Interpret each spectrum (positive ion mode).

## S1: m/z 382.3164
57.070 : 10 C4H9+
59.050 : 100 C3H7O+
115.112 : 11 C7H15O+
117.091 : 8 C6H13O2+
173.154 : 16 C10H21O2+
-> C19H44NO6+; most likely C19H40O6 as [M+NH4]+. No structure assigned. Class: Organooxygen compounds. Observed at 350 s.
Structure candidates for C19H40O6 [M+NH4]+, most likely first: 5,8,11,14-tetramethyl-4,7,10,13,16-pentaoxaicosan-2-ol, CCCCOCC(C)OCC(C)OCC(C)OCC(C)OCC(C)O: 0.21 | CCCCOC(C)COC(C)COC(C)COC(C)COC(C)CO: 0.10 | CC(C)COC(C)COC(C)COC(C)COC(C)COC(C)CO: 0.06 | not listed: 0.63

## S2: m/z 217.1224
57.070 : 15 C4H9+ loss of C10H8O2
69.070 : 22 C5H9+ loss of C9H8O2
71.086 : 15 C5H11+ loss of C9H6O2
77.006 : 20
80.948 : 22
83.086 : 16 C6H11+ loss of C8H6O2
91.021 : 12
97.101 : 17 C7H13+ loss of C7H4O2
111.044 : 74 C6H7O2+ loss of C8H10
111.117 : 15
157.101 : 41 C12H13+ loss of C2H4O2
171.117 : 43 C13H15+ loss of CH2O2
173.133 : 12 C13H17+ loss of CO2
175.112 : 11 C12H15O+ loss of C2H2O
189.091 : 13 C12H13O2+ loss of C2H4
189.128 : 26 C13H17O+ loss of CO
199.112 : 28 C14H15O+ loss of H2O
217.122 : 100 C14H17O2+ (precursor)
-> Ion formula C14H17O2+; adduct and structure open. Observed at 329 s.

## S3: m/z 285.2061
57.070 : 48 C4H9+
67.055 : 100 C5H7+
81.070 : 44 C6H9+
85.065 : 61 C5H9O+
86.060 : 23
95.049 : 24 C6H7O+ loss of C10H22O3
95.086 : 51 C7H11+ loss of C9H18O4
109.065 : 23 C7H9O+ loss of C9H20O3
109.101 : 28 C8H13+ loss of C8H16O4
113.060 : 60 C6H9O2+ loss of C10H20O2
121.101 : 19 C9H13+ loss of C7H16O4
125.060 : 59 C7H9O2+ loss of C9H20O2
131.071 : 20 C6H11O3+ loss of C10H18O
135.117 : 18 C10H15+ loss of C6H14O4
149.060 : 28 C9H9O2+ loss of C7H20O2
211.133 : 41 C12H19O3+ loss of C4H10O
251.201 : 47
267.195 : 18 C16H27O3+ loss of H2O
-> Ion formula C16H29O4+; adduct and structure open. Observed at 367 s.

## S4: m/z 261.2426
57.070 : 71 C4H9+
59.050 : 100 C3H7O+
71.086 : 63 C5H11+ loss of C10H22O3
81.070 : 5 C6H9+ loss of C9H24O3
85.101 : 51 C6H13+ loss of C9H20O3
89.060 : 14
95.086 : 5 C7H11+ loss of C8H22O3
103.075 : 46 C5H11O2+ loss of C10H22O
104.079 : 5
107.070 : 16 C4H11O3+ loss of C11H22
109.101 : 7 C8H13+ loss of C7H20O3
121.086 : 6 C5H13O3+ loss of C10H20
121.102 : 5 C9H13+ loss of C6H20O3
123.081 : 6
123.117 : 5 C9H15+ loss of C6H18O3
221.190 : 7
243.175 : 7
244.119 : 7
-> C15H33O3+; most likely C15H32O3 as [M+H]+. No structure assigned. Observed at 401 s.

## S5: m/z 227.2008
55.055 : 52 C4H7+ loss of C10H20O2
67.055 : 21 C5H7+ loss of C9H20O2
69.070 : 44 C5H9+ loss of C9H18O2
81.070 : 36 C6H9+ loss of C8H18O2
83.086 : 90 C6H11+ loss of C8H16O2
90.977 : 90
95.086 : 100 C7H11+ loss of C7H16O2
97.101 : 22 C7H13+ loss of C7H14O2
107.086 : 22 C8H11+ loss of C6H16O2
109.101 : 75 C8H13+ loss of C6H14O2
121.101 : 33 C9H13+ loss of C5H14O2
123.117 : 26 C9H15+ loss of C5H12O2
135.117 : 26
149.133 : 28 C11H17+ loss of C3H10O2
151.148 : 41 C11H19+ loss of C3H8O2
175.148 : 33 C13H19+ loss of CH8O2
186.186 : 82
191.180 : 25 C14H23+ loss of 2 H2O
-> Ion formula C14H27O2+; adduct and structure open. Observed at 351 s.

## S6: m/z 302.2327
57.070 : 7 C4H9+
67.055 : 91 C5H7+
69.070 : 8 C5H9+
81.070 : 36 C6H9+
83.086 : 7 C6H11+
85.065 : 48 C5H9O+
90.977 : 7
95.049 : 29 C6H7O+
95.086 : 35 C7H11+
109.101 : 8 C8H13+ loss of C8H19NO4
113.060 : 100 C6H9O2+ loss of C10H23NO2
131.071 : 45 C6H11O3+ loss of C10H21NO
137.133 : 11 C10H17+ loss of C6H15NO4
155.143 : 7 C10H19O+ loss of C6H13NO3
222.058 : 8
239.201 : 8 C15H27O2+ loss of CH5NO2
267.196 : 13 C16H27O3+ loss of H2O + NH3
285.206 : 11 C16H29O4+ loss of NH3
-> Ion formula C16H32NO4+; adduct and structure open. Observed at 369 s.

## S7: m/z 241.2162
55.055 : 23 C4H7+ loss of C11H22O2
57.034 : 22 C3H5O+ loss of C12H24O
57.070 : 28 C4H9+ loss of C11H20O2
67.055 : 23 C5H7+ loss of C10H22O2
69.070 : 42 C5H9+ loss of C10H20O2
81.070 : 52 C6H9+ loss of C9H20O2
83.086 : 45 C6H11+ loss of C9H18O2
85.065 : 20 C5H9O+ loss of C10H20O
95.086 : 67 C7H11+ loss of C8H18O2
97.101 : 28 C7H13+ loss of C8H16O2
109.101 : 71 C8H13+ loss of C7H16O2
121.101 : 24 C9H13+ loss of C6H16O2
123.117 : 34 C9H15+ loss of C6H14O2
135.117 : 30
149.133 : 24
158.154 : 54
205.195 : 23 C15H25+ loss of 2 H2O
241.216 : 100 C15H29O2+ (precursor)
-> Ion formula C15H29O2+; adduct and structure open. Observed at 389 s.

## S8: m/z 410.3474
57.070 : 6 C4H9+
71.086 : 7 C5H11+
85.101 : 4 C6H13+
89.060 : 100
90.063 : 5
133.086 : 66
134.090 : 4
151.097 : 7 C6H15O4+
177.112 : 9
195.123 : 6 C8H19O5+
239.149 : 61 C10H23O6+ loss of C11H25N
240.152 : 7
-> C21H48NO6+; most likely C21H44O6 as [M+NH4]+. No structure assigned. Class: Organooxygen compounds. Observed at 396 s.
Structure candidates for C21H44O6 [M+NH4]+, most likely first: 2-[2-[2-[2-(2-undecoxyethoxy)ethoxy]ethoxy]ethoxy]ethanol, CCCCCCCCCCCOCCOCCOCCOCCOCCO: 0.43 | CCCCCCCCCC(C)OCCOCCOCCOCCOCCO: 0.19 | CCCCCCCCC(CC)OCCOCCOCCOCCOCCO: 0.06 | not listed: 0.32

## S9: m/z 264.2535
57.070 : 90 C4H9+
58.074 : 4
69.070 : 6 C5H9+ loss of C9H25NO3
71.086 : 100 C5H11+ loss of C9H23NO3
72.089 : 6
81.070 : 6 C6H9+ loss of C8H25NO3
83.086 : 5 C6H11+ loss of C8H23NO3
85.101 : 99 C6H13+ loss of C8H21NO3
86.105 : 6
89.060 : 51
95.086 : 7 C7H11+ loss of C7H23NO3
99.117 : 5 C7H15+ loss of C7H19NO3
107.070 : 74 C4H11O3+ loss of C10H23N
109.101 : 7 C8H13+ loss of C6H21NO3
121.102 : 5 C9H13+ loss of C5H21NO3
123.081 : 5
247.227 : 20 C14H31O3+ loss of NH3
-> C14H34NO3+; most likely C14H30O3 as [M+NH4]+. No structure assigned. Observed at 372 s.
Structure candidates for C14H30O3 [M+NH4]+, most likely first: 2-(2-decoxyethoxy)ethanol, CCCCCCCCCCOCCOCCO: 0.24 | 2-[2-(8-methylnonoxy)ethoxy]ethanol, CC(C)CCCCCCCOCCOCCO: 0.08 | 2-[2-(7-methylnonoxy)ethoxy]ethanol, CCC(C)CCCCCCOCCOCCO: 0.04 | not listed: 0.64

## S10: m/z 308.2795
57.070 : 22 C4H9+
71.086 : 23 C5H11+
85.101 : 21 C6H13+
89.060 : 100
90.063 : 5
107.070 : 5 C4H11O3+
133.086 : 21
151.097 : 86 C6H15O4+ loss of C10H23N
152.100 : 7
291.253 : 8 C16H35O4+ loss of NH3
-> C16H38NO4+; most likely C16H34O4 as [M+NH4]+. No structure assigned. Class: Organooxygen compounds. Observed at 383 s.
Structure candidates for C16H34O4 [M+NH4]+, most likely first: 2-[2-(2-decoxyethoxy)ethoxy]ethanol, CCCCCCCCCCOCCOCCOCCO: 0.49 | 2-[2-[2-(8-methylnonoxy)ethoxy]ethoxy]ethanol, CC(C)CCCCCCCOCCOCCOCCO: 0.14 | 2-[2-[2-(3-methylnonoxy)ethoxy]ethoxy]ethanol, CCCCCCC(C)CCOCCOCCOCCO: 0.06 | 2-[2-[2-(7-methylnonoxy)ethoxy]ethoxy]ethanol, CCC(C)CCCCCCOCCOCCOCCO: 0.04 | not listed: 0.27

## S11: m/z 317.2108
57.070 : 13 C4H9+
69.070 : 22 C5H9+
71.049 : 11 C4H7O+
73.065 : 9 C4H9O+
81.070 : 22 C6H9+
83.086 : 15 C6H11+
85.065 : 10 C5H9O+
95.086 : 28 C7H11+
97.101 : 15 C7H13+
107.086 : 9 C8H11+
109.101 : 34 C8H13+
123.117 : 20 C9H15+ loss of C11H14O3
165.164 : 10 C12H21+ loss of C8H8O3
183.175 : 16 C12H23O+ loss of C8H6O2
211.206 : 11
215.143 : 9 C15H19O+ loss of C5H10O2
271.206 : 16 C19H27O+ loss of CH2O2
317.211 : 100 C20H29O3+ (precursor)
-> Ion formula C20H29O3+; adduct and structure open. Observed at 369 s.

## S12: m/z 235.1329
57.070 : 41 C4H9+ loss of C10H10O3
71.049 : 69 C4H7O+ loss of C10H12O2
85.065 : 80 C5H9O+ loss of C9H10O2
95.086 : 31 C7H11+ loss of C7H8O3
109.101 : 30 C8H13+ loss of C6H6O3
113.060 : 70 C6H9O2+ loss of C8H10O
121.101 : 40 C9H13+ loss of C5H6O3
123.081 : 34 C8H11O+ loss of C6H8O2
135.081 : 87 C9H11O+ loss of C5H8O2
149.060 : 100 C9H9O2+ loss of C5H10O
151.112 : 35 C10H15O+ loss of C4H4O2
159.117 : 31 C12H15+ loss of C2H4O3
161.096 : 39 C11H13O+ loss of C3H6O2
165.091 : 73 C10H13O2+ loss of C4H6O
175.112 : 41 C12H15O+ loss of C2H4O2
177.091 : 53 C11H13O2+ loss of C3H6O
209.117 : 53 C12H17O3+ loss of C2H2
235.133 : 45 C14H19O3+ (precursor)
-> Ion formula C14H19O3+; adduct and structure open. Observed at 331 s.

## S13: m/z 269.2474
55.055 : 16 C4H7+
57.070 : 36 C4H9+
67.055 : 19 C5H7+
69.070 : 39 C5H9+
71.049 : 12 C4H7O+ loss of C13H26O
71.086 : 12 C5H11+ loss of C12H22O2
81.070 : 49 C6H9+ loss of C11H24O2
83.086 : 35 C6H11+ loss of C11H22O2
85.065 : 12 C5H9O+ loss of C12H24O
93.070 : 15 C7H9+ loss of C10H24O2
95.086 : 62 C7H11+ loss of C10H22O2
97.101 : 19 C7H13+ loss of C10H20O2
109.101 : 34 C8H13+ loss of C9H20O2
123.117 : 19 C9H15+ loss of C8H18O2
135.117 : 13 C10H15+ loss of C7H18O2
137.133 : 12 C10H17+ loss of C7H16O2
149.133 : 13
269.248 : 100 C17H33O2+ (precursor)
-> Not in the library, but it fragments like FA 18:1 offset by -14.0157 = -CH2. Ion C17H33O2+, neutral C17H32O2. Probably one CH2 fewer (demethylated form or lower homolog); the site is not known. Treat the relationship as a lead only. Observed at 424 s.

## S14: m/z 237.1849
57.070 : 37 C4H9+ loss of C11H16O2
71.049 : 42 C4H7O+ loss of C11H18O
81.070 : 53 C6H9+ loss of C9H16O2
95.086 : 61 C7H11+ loss of C8H14O2
107.086 : 40 C8H11+ loss of C7H14O2
109.101 : 64 C8H13+ loss of C7H12O2
121.101 : 63 C9H13+ loss of C6H12O2
123.081 : 100 C8H11O+ loss of C7H14O
123.117 : 31 C9H15+ loss of C6H10O2
127.112 : 55 C8H15O+ loss of C7H10O
133.102 : 58 C10H13+ loss of C5H12O2
137.097 : 30 C9H13O+ loss of C6H12O
145.102 : 32
151.112 : 81 C10H15O+ loss of C5H10O
205.123 : 70
219.175 : 32 C15H23O+ loss of H2O
220.146 : 89
237.185 : 47 C15H25O2+ (precursor)
-> Ion formula C15H25O2+; adduct and structure open. Observed at 328 s.

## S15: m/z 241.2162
57.034 : 43 C3H5O+ loss of C12H24O
57.070 : 95 C4H9+ loss of C11H20O2
69.070 : 76 C5H9+ loss of C10H20O2
71.086 : 57 C5H11+ loss of C10H18O2
81.070 : 94 C6H9+ loss of C9H20O2
83.086 : 70 C6H11+ loss of C9H18O2
95.086 : 100 C7H11+ loss of C8H18O2
97.101 : 80 C7H13+ loss of C8H16O2
99.081 : 75 C6H11O+ loss of C9H18O
109.101 : 95 C8H13+ loss of C7H16O2
123.117 : 72 C9H15+ loss of C6H14O2
149.133 : 47
159.969 : 51
169.159 : 43 C11H21O+ loss of C4H8O
205.196 : 58 C15H25+ loss of 2 H2O
223.206 : 56 C15H27O+ loss of H2O
225.221 : 69
241.216 : 46 C15H29O2+ (precursor)
-> Ion formula C15H29O2+; adduct and structure open. Observed at 400 s.

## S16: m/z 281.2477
57.070 : 27 C4H9+
67.055 : 30 C5H7+
69.070 : 34 C5H9+
81.070 : 97 C6H9+
83.086 : 34 C6H11+ loss of C12H22O2
85.065 : 19 C5H9O+ loss of C13H24O
93.070 : 24 C7H9+ loss of C11H24O2
95.086 : 100 C7H11+ loss of C11H22O2
97.101 : 24 C7H13+ loss of C11H20O2
99.044 : 20 C5H7O2+ loss of C13H26
107.086 : 29 C8H11+ loss of C10H22O2
109.101 : 70 C8H13+ loss of C10H20O2
121.101 : 37 C9H13+ loss of C9H20O2
123.117 : 49 C9H15+ loss of C9H18O2
135.117 : 21 C10H15+ loss of C8H18O2
147.117 : 19 C11H15+ loss of C7H18O2
149.133 : 22 C11H17+ loss of C7H16O2
265.216 : 44 C17H29O2+ loss of CH4
-> Ion formula C18H33O2+; adduct and structure open. Observed at 376 s.

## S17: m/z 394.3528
89.060 : 100
90.063 : 5
107.070 : 7 C4H11O3+
133.086 : 50
151.097 : 8 C6H15O4+
177.112 : 8
195.123 : 92 C8H19O5+ loss of C13H29N
196.126 : 9
-> C21H48NO5+; most likely C21H44O5 as [M+NH4]+. No structure assigned. Class: Organooxygen compounds. Observed at 433 s.
Structure candidates for C21H44O5 [M+NH4]+, most likely first: 2-[2-[2-(2-tridecoxyethoxy)ethoxy]ethoxy]ethanol, CCCCCCCCCCCCCOCCOCCOCCOCCO: 0.13 | 2-[2-[2-(2-tridecan-7-yloxyethoxy)ethoxy]ethoxy]ethanol, CCCCCCC(CCCCCC)OCCOCCOCCOCCO: 0.06 | CCCCCCCCCCCC(C)OCCOCCOCCOCCO (in silico): 0.04 | not listed: 0.77

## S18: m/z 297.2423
57.070 : 27 C4H9+
67.055 : 29 C5H7+
69.070 : 30 C5H9+
71.086 : 20 C5H11+
81.070 : 47 C6H9+
83.086 : 33 C6H11+
93.070 : 19 C7H9+
95.049 : 100 C6H7O+
95.086 : 61 C7H11+
107.086 : 22 C8H11+ loss of C10H22O3
109.101 : 47 C8H13+ loss of C10H20O3
121.101 : 27 C9H13+ loss of C9H20O3
123.117 : 22 C9H15+ loss of C9H18O3
135.117 : 23 C10H15+ loss of C8H18O3
153.128 : 19 C10H17O+ loss of C8H16O2
221.190 : 21 C15H25O+ loss of C3H8O2
279.232 : 63 C18H31O2+ loss of H2O
297.241 : 33 C18H33O3+ (precursor)
-> Ion formula C18H33O3+; adduct and structure open. Observed at 410 s.

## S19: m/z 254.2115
67.055 : 38 C5H7+ loss of C10H21NO2
69.070 : 18 C5H9+ loss of C10H19NO2
81.070 : 57 C6H9+ loss of C9H19NO2
83.086 : 15 C6H11+ loss of C9H17NO2
93.070 : 15 C7H9+ loss of C8H19NO2
95.086 : 100 C7H11+ loss of C8H17NO2
97.101 : 11 C7H13+ loss of C8H15NO2
107.086 : 20 C8H11+ loss of C7H17NO2
109.101 : 75 C8H13+ loss of C7H15NO2
119.086 : 12 C9H11+ loss of C6H17NO2
121.101 : 38 C9H13+ loss of C6H15NO2
123.117 : 14 C9H15+ loss of C6H13NO2
135.117 : 28 C10H15+ loss of C5H13NO2
191.180 : 22 C14H23+ loss of CH5NO2
201.164 : 17 C15H21+ loss of 2 H2O + NH3
219.174 : 15 C15H23O+ loss of H2O + NH3
237.185 : 42 C15H25O2+ loss of NH3
254.211 : 12 C15H28NO2+ (precursor)
-> Ion formula C15H28NO2+; adduct and structure open. Observed at 339 s.

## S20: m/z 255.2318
55.055 : 36 C4H7+
57.070 : 48 C4H9+ loss of C12H22O2
69.070 : 74 C5H9+ loss of C11H22O2
81.070 : 67 C6H9+ loss of C10H22O2
83.086 : 69 C6H11+ loss of C10H20O2
89.060 : 25
95.086 : 94 C7H11+ loss of C9H20O2
97.101 : 61 C7H13+ loss of C9H18O2
107.086 : 25 C8H11+ loss of C8H20O2
109.101 : 100 C8H13+ loss of C8H18O2
111.117 : 30 C8H15+ loss of C8H16O2
121.101 : 35 C9H13+ loss of C7H18O2
123.117 : 51 C9H15+ loss of C7H16O2
133.086 : 27
137.133 : 29 C10H17+ loss of C6H14O2
149.133 : 33
215.164 : 35
219.211 : 26 C16H27+ loss of 2 H2O
-> C16H31O2+; most likely C16H30O2 as [M+H]+. No structure assigned. Observed at 397 s.

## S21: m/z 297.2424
57.070 : 28 C4H9+
67.055 : 23 C5H7+
69.070 : 30 C5H9+
81.070 : 46 C6H9+
83.086 : 36 C6H11+
93.070 : 18 C7H9+
95.049 : 34 C6H7O+
95.086 : 53 C7H11+
97.101 : 24 C7H13+
107.086 : 21 C8H11+ loss of C10H22O3
109.101 : 37 C8H13+ loss of C10H20O3
115.076 : 16 C6H11O2+ loss of C12H22O
121.065 : 31 C8H9O+ loss of C10H24O2
121.101 : 28 C9H13+ loss of C9H20O3
135.117 : 22 C10H15+ loss of C8H18O3
149.096 : 100 C10H13O+ loss of C8H20O2
279.232 : 43 C18H31O2+ loss of H2O
297.242 : 16 C18H33O3+ (precursor)
-> Ion formula C18H33O3+; adduct and structure open. Observed at 347 s.

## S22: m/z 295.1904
57.070 : 48 C4H9+
69.070 : 19 C5H9+
81.070 : 13 C6H9+
83.086 : 33 C6H11+
85.029 : 100 C4H5O2+
95.086 : 17 C7H11+
97.101 : 14 C7H13+ loss of C10H14O4
101.023 : 40 C4H5O3+ loss of C13H22O
121.101 : 14 C9H13+ loss of C8H14O4
139.112 : 25 C9H15O+ loss of C8H12O3
175.112 : 29 C12H15O+ loss of C5H12O3
193.123 : 31 C12H17O2+ loss of C5H10O2
203.107 : 13
221.117 : 96 C13H17O3+ loss of C4H10O
222.121 : 16
239.128 : 21 C13H19O4+ loss of C4H8
254.284 : 13
295.190 : 26 C17H27O4+ (precursor)
-> Ion formula C17H27O4+; adduct and structure open. Observed at 346 s.

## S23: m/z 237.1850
57.070 : 100 C4H9+ loss of C11H16O2
71.086 : 14 C5H11+ loss of C10H14O2
83.086 : 5 C6H11+ loss of C9H14O2
85.065 : 4 C5H9O+ loss of C10H16O
93.070 : 4 C7H9+ loss of C8H16O2
95.086 : 6 C7H11+ loss of C8H14O2
99.080 : 9 C6H11O+ loss of C9H14O
109.101 : 4 C8H13+ loss of C7H12O2
121.101 : 5 C9H13+ loss of C6H12O2
123.081 : 22 C8H11O+ loss of C7H14O
137.096 : 11 C9H13O+ loss of C6H12O
151.075 : 13 C9H11O2+ loss of C6H14
165.091 : 51 C10H13O2+ loss of C5H12
181.122 : 6 C11H17O2+ loss of C4H8
221.154 : 21 C14H21O2+ loss of CH4
237.185 : 5 C15H25O2+ (precursor)
-> Ion formula C15H25O2+; adduct and structure open. Observed at 379 s.

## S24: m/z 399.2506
55.055 : 42 C4H7+
57.070 : 85 C4H9+ (*CCCC)
58.074 : 5
59.050 : 9 C3H7O+
83.086 : 35 C6H11+
98.984 : 19 H4O4P+
101.096 : 37 C6H13O+ (*CCOCCCC)
125.000 : 8 C2H6O4P+
143.011 : 20 C2H8O5P+
199.073 : 100 C6H16O5P+
200.077 : 6
299.162 : 35 C12H28O6P+ (*OP(=O)(OCCOCCCC)OCCOCCCC)
300.165 : 6
-> C18H39O7P, seen as [M+H]+; assigned to Tri(butoxyethyl)phosphate, CCCCOCCOP(=O)(OCCOCCCC)OCCOCCCC. Class: Organic phosphoric acids and derivatives. Observed at 393 s.
Structure candidates for C18H39O7P [M+H]+, most likely first: Tri(butoxyethyl)phosphate, CCCCOCCOP(=O)(OCCOCCCC)OCCOCCCC: 0.97 | not listed: 0.03

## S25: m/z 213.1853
55.055 : 35 C4H7+ loss of C9H18O2
57.070 : 34 C4H9+ loss of C9H16O2
60.045 : 17
67.055 : 20 C5H7+ loss of C8H18O2
69.070 : 51 C5H9+ loss of C8H16O2
71.086 : 32 C5H11+ loss of C8H14O2
81.070 : 29 C6H9+ loss of C7H16O2
83.086 : 50 C6H11+ loss of C7H14O2
85.065 : 19 C5H9O+ loss of C8H16O
95.086 : 37 C7H11+ loss of C6H14O2
97.101 : 100 C7H13+ loss of C6H12O2
109.101 : 24 C8H13+ loss of C5H12O2
111.117 : 50 C8H15+ loss of C5H10O2
113.096 : 18 C7H13O+ loss of C6H12O
121.101 : 20
123.117 : 15 C9H15+ loss of C4H10O2
177.164 : 19 C13H21+ loss of 2 H2O
195.175 : 20 C13H23O+ loss of H2O
-> Ion formula C13H25O2+; adduct and structure open. Observed at 368 s.
Structure candidates, most likely first: 13-Hydroxytridecanoic acid, O=C(O)CCCCCCCCCCCCO as [M+H-H2O]+: 0.04 | delta-Tridecalactone, CCCCCCCCC1CCCC(=O)O1 as [M+H]+: 0.04 | 8-hydroxytridecanoic acid, CCCCCC(O)CCCCCCC(=O)O as [M+H-H2O]+: 0.03 | not listed: 0.89

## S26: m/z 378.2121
55.055 : 49 C4H7+
57.034 : 100 C3H5O+
59.050 : 36 C3H7O+
67.055 : 26 C5H7+
69.070 : 26 C5H9+
71.049 : 34 C4H7O+
81.070 : 23 C6H9+
85.065 : 38 C5H9O+
89.060 : 27 C4H9O2+
95.085 : 32 C7H11+
97.065 : 56 C6H9O+
99.044 : 58 C5H7O2+
101.060 : 34 C5H9O2+
109.101 : 27 C8H13+
111.081 : 61 C7H11O+
113.060 : 49 C6H9O2+
113.096 : 24 C7H13O+
115.076 : 42 C6H11O2+
-> Ion formula C17H32NO8+; adduct and structure open. Observed at 339 s.
Structure candidates for C17H28O8 [M+NH4]+, most likely first: C(OCC(COCC1CO1)(COCC1CO1)COCC1CO1)C1CO1: 0.23 | not listed: 0.77

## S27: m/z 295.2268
57.070 : 70 C4H9+
59.050 : 53 C3H7O+
69.070 : 35 C5H9+
71.086 : 50 C5H11+
81.070 : 40 C6H9+
83.086 : 41 C6H11+
89.060 : 100
90.977 : 93
95.049 : 48 C6H7O+
95.086 : 52 C7H11+
97.065 : 34 C6H9O+ loss of C12H22O2
109.101 : 32 C8H13+ loss of C10H18O3
121.101 : 35 C9H13+ loss of C9H18O3
123.081 : 31 C8H11O+ loss of C10H20O2
135.117 : 29 C10H15+ loss of C8H16O3
151.097 : 64
158.964 : 37
177.164 : 30 C13H21+ loss of C5H10O3
-> Ion formula C18H31O3+; adduct and structure open. Observed at 356 s.

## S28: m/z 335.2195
55.055 : 5 C4H7+
69.070 : 15 C5H9+
83.086 : 7 C6H11+
89.060 : 37
95.086 : 5 C7H11+
97.101 : 13 C7H13+
107.070 : 13 C4H11O3+
109.101 : 5 C8H13+
111.117 : 7 C8H15+
123.081 : 10 C8H11O+
133.086 : 9
151.097 : 22 C6H15O4+ loss of C12H17Na
247.203 : 32 C15H28NaO+ loss of C3H4O3
248.207 : 6
273.219 : 7 C17H30NaO+ loss of CH2O3
317.209 : 25 C18H30NaO3+ loss of H2O
318.213 : 5
335.219 : 100 C18H32NaO4+ (precursor)
-> Ion formula C18H32NaO4+; adduct and structure open. This ion alone may not settle the call. Observed at 351 s.

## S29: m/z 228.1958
55.055 : 19 C4H7+ loss of C9H19NO2
67.055 : 27 C5H7+ loss of C8H19NO2
69.070 : 22 C5H9+ loss of C8H17NO2
81.070 : 41 C6H9+ loss of C7H17NO2
83.086 : 41 C6H11+ loss of C7H15NO2
91.054 : 9 C7H7+ loss of C6H19NO2
93.070 : 13 C7H9+ loss of C6H17NO2
95.086 : 100 C7H11+ loss of C6H15NO2
97.101 : 26 C7H13+ loss of C6H13NO2
109.101 : 63 C8H13+ loss of C5H13NO2
111.081 : 10 C7H11O+ loss of C6H15NO
119.086 : 16 C9H11+ loss of C4H15NO2
123.117 : 10 C9H15+ loss of C4H11NO2
133.101 : 20 C10H13+ loss of C3H13NO2
147.117 : 13 C11H15+ loss of C2H11NO2
175.148 : 56 C13H19+ loss of 2 H2O + NH3
193.159 : 23 C13H21O+ loss of H2O + NH3
228.196 : 10 C13H26NO2+ (precursor)
-> Ion formula C13H26NO2+; adduct and structure open. Class: Fatty Acyls. Observed at 327 s.

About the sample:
Mass spectrometer: Q Exactive
Study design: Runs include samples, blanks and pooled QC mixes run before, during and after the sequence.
Run type: blank
Title: Laboratory UC Berkeley Metabolomics
Keywords: metabolomics, LC/MS
